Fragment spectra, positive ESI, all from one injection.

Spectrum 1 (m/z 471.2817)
- [86.096] 999 <C5H12N+>
- [116.070] 309 <C5H10NO2+>
- [215.139] 146 <C10H19N2O3+>
- [229.155] 399 <C11H21N2O3+>
- [242.150] 223 <C11H20N3O3+>
- [243.134] 299 <C11H19N2O4+>
- [246.146] 129
- [355.234] 188 <C17H31N4O4+ (loss of C5H8O3)>
- [356.218] 258 <C17H30N3O5+ (loss of C5H9NO2)>
- [471.283] 122 <precursor>
Which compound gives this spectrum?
Ion C22H39N4O7+, likely [M+H]+ of C22H38N4O7; structure open. Confidence 0.95. Elutes at 6.2 min.

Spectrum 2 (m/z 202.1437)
- [86.096] 999 <C5H12N+ (loss of C5H8O3)>
- [87.100] 71
- [91.054] 85 <C7H7+ (loss of C3H13NO3)>
- [118.065] 247 <C8H8N+ (loss of C2H12O3)>
- [132.102] 608 <C6H14NO2+ (loss of C4H6O)>
- [156.138] 225 <C9H18NO+ (loss of CH2O2)>
- [157.076] 76
- [158.084] 698
- [159.089] 72
- [202.142] 127 <precursor>
Best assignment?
Ion C10H20NO3+, likely [M+H]+ of C10H19NO3; structure open. Likely class: Carboxylic acids and derivatives. Confidence 0.98. Elutes at 6.2 min.

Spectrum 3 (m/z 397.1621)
- [86.097] 90 <C5H12N+>
- [110.071] 179 <C5H8N3+>
- [130.065] 246 <C9H8N+>
- [136.062] 999 <C5H6N5+>
- [137.064] 67
- [148.062] 176 <C6H6N5+>
- [182.049] 188
- [266.108] 165
- [268.104] 416 <C10H14N5O4+ (loss of C9H7N)>
- [397.163] 171 <precursor>
What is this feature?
Ion C19H21N6O4+, likely [M+H]+ of C19H20N6O4; structure open. Confidence 0.98. Elutes at 6.3 min.
Chance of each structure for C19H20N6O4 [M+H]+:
  OCC1OC(n2cnc3c(NCc4c[nH]c5ccccc45)ncnc32)C(O)C1O (in silico) (0.21)
  something else (0.79)

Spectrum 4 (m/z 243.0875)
- [86.096] 94
- [130.064] 58 <C9H8N+ (loss of C3H3N3O2)>
- [145.076] 87 <C9H9N2+ (loss of C3H2N2O2)>
- [170.071] 194 <C10H8N3+ (loss of C2H3NO2)>
- [172.087] 457 <C10H10N3+ (loss of C2HNO2)>
- [198.066] 430 <C11H8N3O+ (loss of CH3NO)>
- [199.069] 62
- [200.080] 53
- [216.076] 163 <C11H10N3O2+ (loss of HCN)>
- [243.088] 999 <precursor>
Annotation?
Neutral formula C12H10N4O2 ([M+H]+); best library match lumichrome, SMILES Cc1cc2nc3[nH]c(=O)[nH]c(=O)c3nc2cc1C. Isomers are not excluded. Compound class: Organoheterocyclic compounds > Pteridines and derivatives. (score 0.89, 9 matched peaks). Elutes at 6.4 min.

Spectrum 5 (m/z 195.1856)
- [95.085] 19
- [109.076] 527 <C6H9N2+ (loss of C6H14)>
- [110.080] 41
- [139.123] 22 <C8H15N2+ (loss of C4H8)>
- [152.131] 419
- [153.135] 45
- [165.138] 17
- [195.185] 999 <precursor>
Which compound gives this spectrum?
The ion is C12H23N2+. Likely class: Azoles. Confidence 1.00. Elutes at 6.6 min.

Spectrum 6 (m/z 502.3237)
- [86.097] 999 <C5H12N+>
- [173.128] 207 <C8H17N2O2+>
- [183.114] 104
- [189.124] 84 <C8H17N2O3+>
- [201.124] 119 <C9H17N2O3+>
- [296.197] 178 <C15H26N3O3+>
- [302.207] 92 <C14H28N3O4+>
- [314.208] 150 <C15H28N3O4+ (loss of C8H16N2O3)>
- [427.290] 160 <C21H39N4O5+ (loss of C2H5NO2)>
- [502.323] 268 <precursor>
Identity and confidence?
Ion C23H44N5O7+, likely [M+H]+ of C23H43N5O7; structure open. Likely class: Polypeptides. Confidence 1.00. Elutes at 6.6 min.

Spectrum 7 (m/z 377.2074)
- [82.065] 317 <C5H8N+>
- [86.096] 82 <C5H12N+>
- [120.081] 83 <C8H10N+>
- [172.112] 999 <C12H14N+>
- [173.115] 111
- [195.150] 109 <C11H19N2O+ (loss of C9H10O4)>
- [218.118] 507 <C13H16NO2+ (loss of C7H13NO3)>
- [219.121] 80
- [241.155] 160 <C12H21N2O3+ (loss of C8H8O2)>
- [377.207] 650 <precursor>
Best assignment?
Ion C20H29N2O5+, likely [M+H]+ of C20H28N2O5; structure open. Likely class: Carboxylic acids and derivatives. Confidence 0.95. Elutes at 6.6 min.

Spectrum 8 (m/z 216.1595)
- [85.064] 167 <C5H9O+ (loss of C6H13NO2)>
- [86.096] 995 <C5H12N+ (loss of C6H10O3)>
- [87.100] 90
- [117.057] 79
- [132.081] 63 <C9H10N+ (loss of C2H12O3)>
- [132.102] 999 <C6H14NO2+ (loss of C5H8O)>
- [133.105] 61
- [170.153] 74 <C10H20NO+ (loss of CH2O2)>
- [172.100] 369
- [216.160] 103 <precursor>
What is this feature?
Ion C11H22NO3+, likely [M+H]+ of C11H21NO3; structure open. Likely class: Carboxylic acids and derivatives. Confidence 0.97. Elutes at 6.7 min.
Chance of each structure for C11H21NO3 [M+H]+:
  4-methyl-2-(3-methylbutanoylamino)pentanoic acid, CC(C)CC(=O)NC(CC(C)C)C(=O)O (in silico) (0.05)
  4-methyl-2-(2-methylbutanoylamino)pentanoic acid, CCC(C)C(=O)NC(CC(C)C)C(=O)O (0.05)
  something else (0.90)

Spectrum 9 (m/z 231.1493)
- [86.097] 54 <C5H12N+ (loss of C9H7NO)>
- [175.085] 43
- [187.087] 77 <C11H11N2O+ (loss of C3H8)>
- [188.094] 553 <C11H12N2O+•>
- [189.098] 95
- [231.149] 999 <precursor>
Identity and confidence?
Ion C14H19N2O+, likely [M+H]+ of C14H18N2O; structure open. Confidence 0.97. Elutes at 6.7 min.

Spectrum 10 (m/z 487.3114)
- [86.096] 999 <C5H12N+>
- [120.081] 102 <C8H10N+>
- [199.180] 134 <C11H23N2O+>
- [215.138] 101 <C10H19N2O3+>
- [227.176] 126 <C12H23N2O2+>
- [243.134] 273 <C11H19N2O4+>
- [245.188] 94
- [261.144] 203 <C11H21N2O5+>
- [356.220] 103
- [487.312] 199 <precursor>
Identity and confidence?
Ion C23H43N4O7+, likely [M+H]+ of C23H42N4O7; structure open. Confidence 0.93. Elutes at 6.7 min.

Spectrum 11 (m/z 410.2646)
- [82.065] 279 <C5H8N+>
- [110.071] 999 <C5H8N3+>
- [120.081] 128 <C8H10N+>
- [156.077] 293 <C6H10N3O2+>
- [172.112] 138 <C12H14N+>
- [218.118] 84 <C13H16NO2+ (loss of C8H20N2O3)>
- [228.102] 151
- [275.140] 277
- [364.260] 125 <C20H34N3O3+ (loss of CH2O2)>
- [410.265] 906 <precursor>
Best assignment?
Ion C21H36N3O5+, likely [M+H]+ of C21H35N3O5; structure open. Likely class: Carboxylic acids and derivatives. Confidence 0.94. Elutes at 6.8 min.
Chance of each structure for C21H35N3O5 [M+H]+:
  O=C(O)CCCCCCCCCCCCCC(=O)NC(Cc1cnc[nH]1)C(=O)O (in silico) (0.18)
  something else (0.82)

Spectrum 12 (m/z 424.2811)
- [86.096] 112 <C5H12N+>
- [95.061] 292 <C5H7N2+>
- [97.101] 105 <C7H13+>
- [110.071] 999 <C5H8N3+>
- [125.096] 70 <C8H13O+>
- [156.077] 331 <C6H10N3O2+>
- [168.077] 180 <C7H10N3O2+>
- [378.276] 113 <C21H36N3O3+ (loss of CH2O2)>
- [422.264] 170
- [424.280] 800 <precursor>
Which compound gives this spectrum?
Ion C22H38N3O5+, likely [M+H]+ of C22H37N3O5; structure open. Confidence 0.94. Elutes at 6.8 min.
Chance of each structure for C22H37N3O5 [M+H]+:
  O=C(O)CCCCCCCCCCCCCCC(=O)NC(Cc1cnc[nH]1)C(=O)O (in silico) (0.13)
  CCCCCCCC(=O)OCCCCCCCC(=O)NC(Cc1cnc[nH]1)C(=O)O (in silico) (0.03)
  something else (0.84)

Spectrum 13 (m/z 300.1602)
- [86.097] 177 <C5H12N+>
- [114.127] 59 <C7H16N+ (loss of C11H6O3)>
- [116.070] 200 <C5H10NO2+ (loss of C13H12O)>
- [156.138] 56
- [184.133] 58 <C10H18NO2+ (loss of C8H4O)>
- [212.107] 240 <C14H14NO+ (loss of C4H8O2)>
- [226.087] 91 <C14H12NO2+ (loss of C4H10O)>
- [243.089] 189 <C14H13NO3+•>
- [255.113] 196
- [300.160] 999 <precursor>
Annotation?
The ion is C18H22NO3+. Confidence 0.97. Elutes at 6.8 min.

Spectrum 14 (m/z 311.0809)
- [92.049] 325 <C6H6N+>
- [108.044] 494 <C6H6NO+>
- [154.062] 89 <C6H8N3O2+ (loss of C6H7NO2S)>
- [155.069] 47
- [156.011] 235 <C6H6NO2S+ (loss of C6H9N3O2)>
- [156.077] 661 <C6H10N3O2+ (loss of C6H5NO2S)>
- [173.059] 74
- [223.217] 106
- [245.104] 50 <C12H13N4O2+ (loss of H2O2S)>
- [311.081] 999 <precursor>
Best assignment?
Level 2: Sulfadimethoxine | C12H14N4O4S | [M+H]+ | COc1cc(NS(=O)(=O)c2ccc(N)cc2)nc(OC)n1 The isomer Sulfadoxine (COc1ncnc(NS(=O)(=O)c2ccc(N)cc2)c1OC) fits about as well. Elutes at 7.0 min.

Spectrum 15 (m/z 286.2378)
- [81.070] 26
- [83.086] 40 <C6H11+>
- [86.097] 120 <C5H12N+>
- [100.112] 999 <C6H14N+ (loss of C10H18O3)>
- [101.115] 76
- [110.071] 30
- [170.155] 65
- [198.149] 69 <C11H20NO2+ (loss of C5H12O)>
- [286.239] 135 <precursor>
Which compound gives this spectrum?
Best ion formula, uncertain: C16H32NO3+. Confidence 0.87. Elutes at 7.2 min.
Chance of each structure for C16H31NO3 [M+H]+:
  CCCCCCCCC(=O)NC(CCCCC)C(=O)O (in silico) (0.10)
  Leu-C10:0, CCCCCCCCCC(=O)NC(CC(C)C)C(=O)O (0.04)
  something else (0.86)

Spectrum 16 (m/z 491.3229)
- [72.081] 176 <C4H10N+>
- [86.097] 999 <C5H12N+>
- [116.071] 81 <C5H10NO2+>
- [120.081] 235 <C8H10N+>
- [185.164] 92 <C10H21N2O+>
- [199.182] 287
- [227.176] 315 <C12H23N2O2+>
- [265.155] 423 <C14H21N2O3+>
- [326.245] 200
- [491.323] 147 <precursor>
Which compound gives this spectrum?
Ion C26H43N4O5+, likely [M+H]+ of C26H42N4O5; structure open. Likely class: Polypeptides. Confidence 0.99. Elutes at 7.2 min.
Chance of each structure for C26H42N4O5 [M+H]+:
  CC(C)CC(N)C(=O)NC(CC(C)C)C(=O)NC(C(=O)NC(Cc1ccccc1)C(=O)O)C(C)C (0.13)
  CCC(C)C(NC(=O)C(N)CC(C)C)C(=O)NC(C(=O)NC(Cc1ccccc1)C(=O)O)C(C)C (in silico) (0.03)
  something else (0.84)

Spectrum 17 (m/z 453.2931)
- [70.065] 35
- [86.097] 80 <C5H12N+>
- [110.072] 102
- [120.081] 42 <C8H10N+>
- [128.071] 32
- [130.086] 43 <C6H12NO2+>
- [197.081] 36
- [238.141] 999 <C11H21NNaO3+>
- [239.144] 116
- [451.299] 44
What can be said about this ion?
The ion is C22H42N2NaO6+. This ion alone may not settle the call. Confidence 0.97. Elutes at 7.3 min.

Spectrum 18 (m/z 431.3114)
- [85.064] 86 <C5H9O+>
- [86.097] 454 <C5H12N+>
- [87.100] 38
- [132.102] 655 <C6H14NO2+>
- [133.105] 54
- [170.154] 106 <C10H20NO+>
- [198.148] 73 <C11H20NO2+>
- [216.160] 999 <C11H22NO3+>
- [217.163] 128
- [429.320] 43
Identity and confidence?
The ion is C22H43N2O6+. Likely class: Carboxylic acids and derivatives. Confidence 0.99. Elutes at 7.3 min.

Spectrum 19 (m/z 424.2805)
- [83.060] 34 <C4H7N2+>
- [95.060] 66 <C5H7N2+>
- [97.101] 82 <C7H13+>
- [110.071] 630 <C5H8N3+>
- [111.074] 42
- [112.087] 41 <C5H10N3+>
- [125.096] 75 <C8H13O+>
- [156.077] 268 <C6H10N3O2+>
- [378.275] 129 <C21H36N3O3+ (loss of CH2O2)>
- [424.280] 999 <precursor>
Best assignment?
Ion C22H38N3O5+, likely [M+H]+ of C22H37N3O5; structure open. Likely class: Carboxylic acids and derivatives. Confidence 0.97. Elutes at 7.4 min.
Chance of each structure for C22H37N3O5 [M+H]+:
  O=C(O)CCCCCCCCCCCCCCC(=O)NC(Cc1cnc[nH]1)C(=O)O (in silico) (0.13)
  CCCCCCCC(=O)OCCCCCCCC(=O)NC(Cc1cnc[nH]1)C(=O)O (in silico) (0.03)
  something else (0.84)

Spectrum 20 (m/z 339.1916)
- [72.081] 58 <C4H10N+>
- [123.081] 54 <C8H11O+>
- [151.075] 73 <C9H11O2+ (loss of C8H16N2O3)>
- [152.071] 137 <C8H10NO2+ (loss of C9H17NO3)>
- [166.123] 55 <C10H16NO+ (loss of C7H11NO4)>
- [176.107] 220 <C11H14NO+ (loss of C6H13NO4)>
- [194.117] 438 <C11H16NO2+ (loss of C6H11NO3)>
- [195.120] 70
- [293.185] 107 <C16H25N2O3+ (loss of CH2O2)>
- [339.190] 999 <precursor>
Identity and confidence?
Ion C17H27N2O5+, likely [M+H]+ of C17H26N2O5; structure open. Likely class: Carboxylic acids and derivatives. Confidence 0.84. Elutes at 7.4 min.

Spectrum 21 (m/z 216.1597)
- [72.081] 101 <C4H10N+ (loss of C7H12O3)>
- [85.065] 118 <C5H9O+ (loss of C6H13NO2)>
- [86.096] 999 <C5H12N+ (loss of C6H10O3)>
- [132.102] 775 <C6H14NO2+ (loss of C5H8O)>
- [133.105] 59
- [146.118] 234 <C7H16NO2+ (loss of C4H6O)>
- [156.138] 201 <C9H18NO+ (loss of C2H4O2)>
- [170.154] 46 <C10H20NO+ (loss of CH2O2)>
- [184.134] 63
- [216.159] 72 <precursor>
Which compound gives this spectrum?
Ion C11H22NO3+, likely [M+H]+ of C11H21NO3; structure open. Likely class: Carboxylic acids and derivatives. Confidence 0.97. Elutes at 7.5 min.
Chance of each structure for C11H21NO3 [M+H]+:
  4-methyl-2-(3-methylbutanoylamino)pentanoic acid, CC(C)CC(=O)NC(CC(C)C)C(=O)O (in silico) (0.05)
  4-methyl-2-(2-methylbutanoylamino)pentanoic acid, CCC(C)C(=O)NC(CC(C)C)C(=O)O (0.05)
  something else (0.90)

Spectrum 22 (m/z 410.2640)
- [70.065] 55 <C4H8N+>
- [86.096] 140 <C5H12N+>
- [95.060] 65 <C5H7N2+>
- [110.071] 755 <C5H8N3+>
- [112.087] 69 <C5H10N3+>
- [116.070] 71 <C5H10NO2+>
- [156.077] 235 <C6H10N3O2+>
- [213.124] 59 <C10H17N2O3+ (loss of C11H19NO2)>
- [364.260] 129 <C20H34N3O3+ (loss of CH2O2)>
- [410.264] 999 <precursor>
What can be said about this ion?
Ion C21H36N3O5+, likely [M+H]+ of C21H35N3O5; structure open. Likely class: Carboxylic acids and derivatives. Confidence 0.95. Elutes at 7.6 min.
Chance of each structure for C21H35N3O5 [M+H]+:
  O=C(O)CCCCCCCCCCCCCC(=O)NC(Cc1cnc[nH]1)C(=O)O (in silico) (0.21)
  something else (0.79)

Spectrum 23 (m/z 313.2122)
- [70.065] 189 <C4H8N+>
- [72.081] 41 <C4H10N+>
- [86.097] 561 <C5H12N+>
- [100.112] 63 <C6H14N+>
- [110.072] 100
- [116.071] 999 <C5H10NO2+ (loss of C11H19NO2)>
- [117.074] 53
- [121.064] 38
- [170.154] 202 <C10H20NO+ (loss of C6H9NO3)>
- [198.149] 270 <C11H20NO2+ (loss of C5H9NO2)>
Annotation?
Ion C16H29N2O4+, likely [M+H]+ of C16H28N2O4; structure open. Likely class: Carboxylic acids and derivatives. Confidence 0.94. Elutes at 7.6 min.

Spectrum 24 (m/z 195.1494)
- [81.045] 46 <C4H5N2+ (loss of C7H14O)>
- [125.108] 100 <C7H13N2+ (loss of C4H6O)>
- [137.071] 819 <C7H9N2O+ (loss of C4H10)>
- [180.126] 89 <C10H16N2O+•>
- [195.150] 999 <precursor>
What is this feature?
The ion is C11H19N2O+. Confidence 1.00. Elutes at 7.7 min.

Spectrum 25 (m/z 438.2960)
- [95.061] 103 <C5H7N2+>
- [97.101] 61 <C7H13+>
- [110.071] 794 <C5H8N3+>
- [112.087] 77 <C5H10N3+>
- [142.159] 65 <C9H20N+>
- [156.077] 306 <C6H10N3O2+>
- [392.291] 108 <C22H38N3O3+ (loss of CH2O2)>
- [428.751] 79
- [436.278] 63
- [438.295] 999 <precursor>
Which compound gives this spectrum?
Ion C23H40N3O5+, likely [M+H]+ of C23H39N3O5; structure open. Likely class: Carboxylic acids and derivatives. Confidence 0.91. Elutes at 7.7 min.
Chance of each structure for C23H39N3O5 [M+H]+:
  O=C(O)CCCCCCCCCCCCCCCC(=O)NC(Cc1cnc[nH]1)C(=O)O (in silico) (0.12)
  CCCCCCCCOC(=O)CCCCCCCC(=O)NC(Cc1cnc[nH]1)C(=O)O (in silico) (0.04)
  something else (0.84)

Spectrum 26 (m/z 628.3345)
- [120.081] 523 <C8H10N+>
- [176.107] 134 <C11H14NO+>
- [221.129] 999 <C12H17N2O2+>
- [222.132] 125
- [233.149] 122 <C10H21N2O4+>
- [249.123] 301 <C13H17N2O3+>
- [380.218] 128 <C19H30N3O5+>
- [396.192] 136 <C22H26N3O4+>
- [497.239] 86 <C26H33N4O6+ (loss of C6H13NO2)>
- [628.333] 365 <precursor>
What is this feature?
Ion C32H46N5O8+, likely [M+H]+ of C32H45N5O8; structure open. Likely class: Carboxylic acids and derivatives. Confidence 0.99. Elutes at 7.8 min.
Chance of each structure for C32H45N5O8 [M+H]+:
  CC(C)CC(NC(=O)C(NC(=O)C(Cc1ccccc1)NC(=O)C(Cc1ccccc1)NC(=O)C(N)C(C)O)C(C)O)C(=O)O (in silico) (0.09)
  CCC(C)C(NC(=O)C(NC(=O)C(Cc1ccccc1)NC(=O)C(Cc1ccccc1)NC(=O)C(N)C(C)O)C(C)O)C(=O)O (in silico) (0.08)
  something else (0.83)

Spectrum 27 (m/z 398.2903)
- [83.086] 70 <C6H11+>
- [84.081] 138 <C5H10N+>
- [88.040] 96 <C3H6NO2+>
- [97.102] 133 <C7H13+>
- [125.097] 128 <C8H13O+>
- [130.087] 288 <C6H12NO2+>
- [166.160] 205 <C11H20N+>
- [212.165] 451 <C12H22NO2+ (loss of C10H18O3)>
- [380.279] 62 <C22H38NO4+ (loss of H2O)>
- [398.291] 999 <precursor>
Which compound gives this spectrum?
Ion C22H40NO5+, likely [M+H]+ of C22H39NO5; structure open. Confidence 0.70. Elutes at 7.9 min.

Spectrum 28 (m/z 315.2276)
- [72.081] 75 <C4H10N+>
- [86.097] 999 <C5H12N+>
- [110.072] 69
- [130.122] 188 <C7H16NO+ (loss of C9H15NO3)>
- [156.138] 127 <C9H18NO+ (loss of C7H13NO3)>
- [170.154] 482 <C10H20NO+ (loss of C6H11NO3)>
- [184.132] 163 <C10H18NO2+ (loss of C6H13NO2)>
- [198.150] 551 <C11H20NO2+ (loss of C5H11NO2)>
- [201.140] 113
- [202.145] 76
Identity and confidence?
Ion C16H31N2O4+, likely [M+H]+ of C16H30N2O4; structure open. Confidence 0.98. Elutes at 7.9 min.

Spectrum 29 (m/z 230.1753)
- [85.065] 89 <C5H9O+ (loss of C7H15NO2)>
- [86.097] 999 <C5H12N+ (loss of C7H12O3)>
- [87.099] 59
- [146.118] 970 <C7H16NO2+ (loss of C5H8O)>
- [147.121] 82
- [170.153] 192 <C10H20NO+ (loss of C2H4O2)>
- [171.158] 31
- [198.149] 64 <C11H20NO2+ (loss of CH4O)>
- [228.102] 48
- [230.176] 76 <precursor>
What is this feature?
Ion C12H24NO3+, likely [M+H]+ of C12H23NO3; structure open. Confidence 0.99. Elutes at 8.1 min.
Chance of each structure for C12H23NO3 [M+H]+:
  methyl 4-methyl-2-(pentanoylamino)pentanoate, CCCCC(=O)NC(CC(C)C)C(=O)OC (0.10)
  something else (0.90)

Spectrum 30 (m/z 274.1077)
- [130.065] 45 <C9H8N+ (loss of C6H8O4)>
- [144.081] 36
- [156.175] 211
- [158.060] 51 <C10H8NO+ (loss of C5H8O3)>
- [182.097] 58 <C13H12N+ (loss of C2H4O4)>
- [210.091] 248 <C14H12NO+ (loss of CH2O2 + H2O)>
- [211.095] 37
- [228.102] 999 <C14H14NO2+ (loss of CH2O2)>
- [229.106] 151
- [274.108] 238 <precursor>
Annotation?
Ion C15H16NO4+, likely [M+H]+ of C15H15NO4; structure open. Confidence 0.96. Elutes at 8.2 min.

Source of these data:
Sample origin: Pseudoalteromonas
Acquired on: impact II
Study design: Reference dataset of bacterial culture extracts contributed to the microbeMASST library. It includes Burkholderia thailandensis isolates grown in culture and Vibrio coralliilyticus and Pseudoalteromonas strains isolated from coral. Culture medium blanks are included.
Extract: fresh (wet) material
Material: bacterial culture from coral isolate
Tags: microbeMAAST, Burkholderia, Virbrio
Repository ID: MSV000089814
